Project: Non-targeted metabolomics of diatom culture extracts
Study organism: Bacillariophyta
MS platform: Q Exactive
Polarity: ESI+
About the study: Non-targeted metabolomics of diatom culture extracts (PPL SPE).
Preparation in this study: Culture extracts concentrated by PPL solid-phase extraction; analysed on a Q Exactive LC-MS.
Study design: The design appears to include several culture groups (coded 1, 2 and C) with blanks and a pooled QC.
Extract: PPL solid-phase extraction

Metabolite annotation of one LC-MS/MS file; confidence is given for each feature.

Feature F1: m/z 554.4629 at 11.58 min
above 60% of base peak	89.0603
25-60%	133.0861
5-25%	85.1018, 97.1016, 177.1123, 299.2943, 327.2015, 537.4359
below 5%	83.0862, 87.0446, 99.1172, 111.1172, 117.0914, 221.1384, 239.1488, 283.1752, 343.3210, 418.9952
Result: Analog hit: Polidocanol | CCCCCCCCCCCCOCCOCCOCCOCCOCCOCCOCCOCCOCCO | [M+NH4]+ | delta -46.0055 | -CH2O2. Ion C29H64NO8+, neutral C29H60O8. The scaffold is a hypothesis.
Fragment ions: m/z 83.0862 C6H11+ | m/z 85.1018 C6H13+ | m/z 87.0446 C4H7O2+ | m/z 97.1016 C7H13+ | m/z 99.1172 C7H15+ | m/z 111.1172 C8H15+ | m/z 117.0914 C6H13O2+ | m/z 239.1488 C10H23O6+ | m/z 283.1752 C12H27O7+ | m/z 327.2015 C14H31O8+ | m/z 537.4359 C29H61O8+ (NH3 lost)

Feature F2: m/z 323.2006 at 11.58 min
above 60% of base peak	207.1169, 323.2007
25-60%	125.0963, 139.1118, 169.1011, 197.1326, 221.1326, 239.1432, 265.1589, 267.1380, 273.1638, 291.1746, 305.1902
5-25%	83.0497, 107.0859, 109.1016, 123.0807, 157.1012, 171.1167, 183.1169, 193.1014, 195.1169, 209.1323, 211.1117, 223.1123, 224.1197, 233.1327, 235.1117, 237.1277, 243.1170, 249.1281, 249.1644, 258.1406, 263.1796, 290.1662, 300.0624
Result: Ion formula C22H27O2+; adduct and structure open.
Fragment ions: m/z 83.0497 C5H7O+ | m/z 107.0859 C8H11+ | m/z 109.1016 C8H13+ | m/z 125.0963 C8H13O+ (C14H14O lost) | m/z 139.1118 C9H15O+ (C13H12O lost) | m/z 157.1012 C12H13+ (C10H14O2 lost) | m/z 169.1011 C13H13+ (C9H14O2 lost) | m/z 171.1167 C13H15+ (C9H12O2 lost) | m/z 183.1169 C14H15+ (C8H12O2 lost) | m/z 193.1014 C15H13+ (C7H14O2 lost) | m/z 195.1169 C15H15+ (C7H12O2 lost) | m/z 197.1326 C15H17+ (C7H10O2 lost) | m/z 207.1169 C16H15+ (C6H12O2 lost) | m/z 209.1323 C16H17+ (C6H10O2 lost) | m/z 211.1117 C15H15O+ (C7H12O lost) | m/z 221.1326 C17H17+ (C5H10O2 lost) | m/z 223.1123 C16H15O+ (C6H12O lost) | m/z 224.1197 C16H16O+• | m/z 233.1327 C18H17+ (C4H10O2 lost) | m/z 235.1117 C17H15O+ (C5H12O lost) | m/z 237.1277 C17H17O+ (C5H10O lost) | m/z 239.1432 C17H19O+ (C5H8O lost) | m/z 243.1170 C19H15+ (C3H12O2 lost) | m/z 249.1281 C18H17O+ (C4H10O lost) | m/z 249.1644 C19H21+ (C3H6O2 lost) | m/z 258.1406 C20H18+• | m/z 263.1796 C20H23+ (C2H4O2 lost) | m/z 265.1589 C19H21O+ (C3H6O lost) | m/z 267.1380 C18H19O2+ (C4H8 lost) | m/z 273.1638 C21H21+ (CH6O2 lost) | m/z 290.1662 C21H22O+• | m/z 291.1746 C21H23O+ (CH4O lost) | m/z 305.1902 C22H25O+ (H2O lost) | m/z 323.2007 C22H27O2+ precursor

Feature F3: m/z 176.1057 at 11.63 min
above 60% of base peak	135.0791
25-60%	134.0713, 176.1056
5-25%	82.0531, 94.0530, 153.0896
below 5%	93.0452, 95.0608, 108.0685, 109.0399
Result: No annotation.

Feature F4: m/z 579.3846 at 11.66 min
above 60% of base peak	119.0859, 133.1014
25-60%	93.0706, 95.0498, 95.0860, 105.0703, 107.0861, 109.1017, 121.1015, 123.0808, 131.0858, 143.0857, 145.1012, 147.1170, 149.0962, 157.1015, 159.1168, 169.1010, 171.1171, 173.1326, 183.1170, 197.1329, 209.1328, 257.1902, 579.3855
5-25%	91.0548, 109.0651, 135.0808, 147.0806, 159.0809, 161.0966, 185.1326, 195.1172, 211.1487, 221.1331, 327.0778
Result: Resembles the [M+H]+ spectrum of Astaxanthin (CC(C=CC=C(C)C=CC1C(C)C(=O)C(=O)CC1(C)C)=CC=CC=C(C)C=CC=C(C)C=CC1C(C)C(=O)C(=O)CC1(C)C, m/z 597.3938); the precursor differs by -H2O. That gives C40H51O3+. The link is tentative.
Fragment ions: m/z 93.0706 C7H9+ | m/z 95.0498 C6H7O+ | m/z 95.0860 C7H11+ | m/z 105.0703 C8H9+ | m/z 107.0861 C8H11+ | m/z 109.1017 C8H13+ | m/z 119.0859 C9H11+ | m/z 131.0858 C10H11+ | m/z 143.0857 C11H11+ | m/z 147.1170 C11H15+ | m/z 157.1015 C12H13+ | m/z 159.0809 C11H11O+ | m/z 159.1168 C12H15+ | m/z 161.0966 C11H13O+ | m/z 169.1010 C13H13+ | m/z 171.1171 C13H15+ | m/z 173.1326 C13H17+ | m/z 183.1170 C14H15+ | m/z 185.1326 C14H17+ | m/z 195.1172 C15H15+ | m/z 197.1329 C15H17+ | m/z 209.1328 C16H17+ | m/z 211.1487 C16H19+ | m/z 221.1331 C17H17+ | m/z 579.3855 C40H51O3+ precursor

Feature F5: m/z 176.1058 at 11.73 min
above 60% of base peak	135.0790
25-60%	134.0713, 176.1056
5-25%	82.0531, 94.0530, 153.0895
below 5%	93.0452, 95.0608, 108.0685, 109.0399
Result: Unassigned.

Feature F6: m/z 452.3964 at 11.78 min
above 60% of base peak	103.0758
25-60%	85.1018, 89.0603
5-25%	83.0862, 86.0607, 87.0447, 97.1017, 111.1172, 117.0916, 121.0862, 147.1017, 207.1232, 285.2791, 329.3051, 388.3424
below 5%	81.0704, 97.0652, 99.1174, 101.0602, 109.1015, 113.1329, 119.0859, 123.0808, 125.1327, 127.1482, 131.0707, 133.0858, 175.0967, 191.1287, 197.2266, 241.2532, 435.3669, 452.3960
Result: Ion formula C24H54NO6+; adduct and structure open.
Fragment ions: m/z 83.0862 C6H11+ | m/z 85.1018 C6H13+ | m/z 87.0447 C4H7O2+ | m/z 97.1017 C7H13+ | m/z 99.1174 C7H15+ | m/z 103.0758 C5H11O2+ | m/z 111.1172 C8H15+ | m/z 117.0916 C6H13O2+ | m/z 131.0707 C6H11O3+ | m/z 147.1017 C7H15O3+ | m/z 175.0967 C8H15O4+ | m/z 191.1287 C9H19O4+ | m/z 197.2266 C14H29+ | m/z 207.1232 C9H19O5+ | m/z 388.3424 C22H46NO4+ (C2H8O2 lost) | m/z 452.3960 C24H54NO6+ precursor

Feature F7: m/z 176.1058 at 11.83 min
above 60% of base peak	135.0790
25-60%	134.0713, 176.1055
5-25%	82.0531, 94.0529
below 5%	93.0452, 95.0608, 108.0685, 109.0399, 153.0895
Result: Unassigned.

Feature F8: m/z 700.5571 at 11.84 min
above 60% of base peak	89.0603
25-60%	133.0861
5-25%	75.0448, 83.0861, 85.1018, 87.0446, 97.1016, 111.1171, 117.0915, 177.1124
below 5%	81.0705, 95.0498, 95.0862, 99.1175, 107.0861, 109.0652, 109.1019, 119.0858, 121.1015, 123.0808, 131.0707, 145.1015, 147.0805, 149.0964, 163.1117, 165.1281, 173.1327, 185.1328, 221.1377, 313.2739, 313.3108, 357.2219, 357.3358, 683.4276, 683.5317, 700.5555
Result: C36H78NO11+; most likely C36H74O11 as [M+NH4]+. No structure assigned. Class: Organooxygen compounds.
Chance of each structure for C36H74O11 [M+NH4]+: CCCCCCCCCCCCCCCCOCCOCCOCCOCCOCCOCCOCCOCCOCCOCCO, p=0.50 | something else, p=0.50
Fragment ions: m/z 75.0448 C3H7O2+ | m/z 83.0861 C6H11+ | m/z 85.1018 C6H13+ | m/z 87.0446 C4H7O2+ | m/z 89.0603 C4H9O2+ | m/z 97.1016 C7H13+ | m/z 111.1171 C8H15+ | m/z 117.0915 C6H13O2+ | m/z 163.1117 C11H15O+ | m/z 177.1124 C8H17O4+ | m/z 313.3108 C20H41O2+ | m/z 357.3358 C22H45O3+ | m/z 700.5555 C36H78NO11+ precursor

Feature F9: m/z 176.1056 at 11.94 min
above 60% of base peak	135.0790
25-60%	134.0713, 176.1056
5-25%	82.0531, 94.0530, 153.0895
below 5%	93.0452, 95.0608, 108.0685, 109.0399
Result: Unknown.

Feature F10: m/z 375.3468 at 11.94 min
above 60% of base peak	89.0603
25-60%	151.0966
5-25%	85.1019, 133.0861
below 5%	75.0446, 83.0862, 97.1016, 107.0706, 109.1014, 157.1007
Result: C22H47O4+; most likely C22H46O4 as [M+H]+. No structure assigned.
Chance of each structure for C22H46O4 [M+H]+: 2-[2-(2-hexadecoxyethoxy)ethoxy]ethanol, CCCCCCCCCCCCCCCCOCCOCCOCCO, p=0.46 | something else, p=0.54
Fragment ions: m/z 85.1019 C6H13+ | m/z 107.0706 C4H11O3+ | m/z 151.0966 C6H15O4+

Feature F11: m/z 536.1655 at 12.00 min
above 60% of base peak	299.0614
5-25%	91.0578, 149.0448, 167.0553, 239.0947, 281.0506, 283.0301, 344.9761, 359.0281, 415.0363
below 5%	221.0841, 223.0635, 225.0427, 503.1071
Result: Unassigned.

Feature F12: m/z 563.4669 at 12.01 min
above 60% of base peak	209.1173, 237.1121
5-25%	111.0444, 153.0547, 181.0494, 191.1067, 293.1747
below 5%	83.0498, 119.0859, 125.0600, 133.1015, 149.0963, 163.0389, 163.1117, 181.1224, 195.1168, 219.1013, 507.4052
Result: Ion formula C35H63O5+; adduct and structure open.
Fragment ions: m/z 111.0444 C6H7O2+ | m/z 119.0859 C9H11+ | m/z 153.0547 C8H9O3+ | m/z 181.0494 C9H9O4+ | m/z 181.1224 C11H17O2+ | m/z 191.1067 C12H15O2+ | m/z 209.1173 C12H17O3+ | m/z 237.1121 C13H17O4+ | m/z 293.1747 C17H25O4+

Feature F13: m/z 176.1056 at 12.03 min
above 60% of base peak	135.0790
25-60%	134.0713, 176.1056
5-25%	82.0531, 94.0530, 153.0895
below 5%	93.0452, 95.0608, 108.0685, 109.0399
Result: No annotation.

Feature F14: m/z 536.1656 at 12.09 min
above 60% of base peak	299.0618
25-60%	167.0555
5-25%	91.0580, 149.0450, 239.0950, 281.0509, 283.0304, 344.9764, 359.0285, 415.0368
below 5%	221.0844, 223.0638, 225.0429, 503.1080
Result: Unassigned.

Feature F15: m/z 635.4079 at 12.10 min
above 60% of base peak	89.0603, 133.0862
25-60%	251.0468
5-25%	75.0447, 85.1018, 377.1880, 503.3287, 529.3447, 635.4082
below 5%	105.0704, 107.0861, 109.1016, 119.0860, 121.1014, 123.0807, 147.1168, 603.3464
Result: No annotation.

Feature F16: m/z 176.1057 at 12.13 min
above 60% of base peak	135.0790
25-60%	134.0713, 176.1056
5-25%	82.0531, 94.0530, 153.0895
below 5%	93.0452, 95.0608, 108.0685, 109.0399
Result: Not annotated.

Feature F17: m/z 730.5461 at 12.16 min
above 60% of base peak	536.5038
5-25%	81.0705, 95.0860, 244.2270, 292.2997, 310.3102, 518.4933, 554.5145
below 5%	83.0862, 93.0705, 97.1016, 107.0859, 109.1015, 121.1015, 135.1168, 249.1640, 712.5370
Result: C40H76NO10+; most likely C40H75NO10 as [M+H]+. No structure assigned. Class: Sphingolipids.
Chance of each structure for C40H75NO10 [M+H]+: CCCCCCC=CCCCCCCCCCC(O)C(COC1OC(C(=O)O)C(O)C(O)C1O)NC(=O)C(O)CCCCCCCCCCCC, p=0.45 | something else, p=0.55
Fragment ions: m/z 81.0705 C6H9+ | m/z 95.0860 C7H11+ | m/z 109.1015 C8H13+ | m/z 244.2270 C14H30NO2+ | m/z 292.2997 C20H38N+ | m/z 310.3102 C20H40NO+ | m/z 518.4933 C34H64NO2+ | m/z 536.5038 C34H66NO3+ (C6H10O7 lost) | m/z 554.5145 C34H68NO4+ (C6H8O6 lost)

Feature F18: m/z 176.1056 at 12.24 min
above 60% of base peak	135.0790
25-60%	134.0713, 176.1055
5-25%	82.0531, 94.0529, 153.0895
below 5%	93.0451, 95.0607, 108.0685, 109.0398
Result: No annotation.
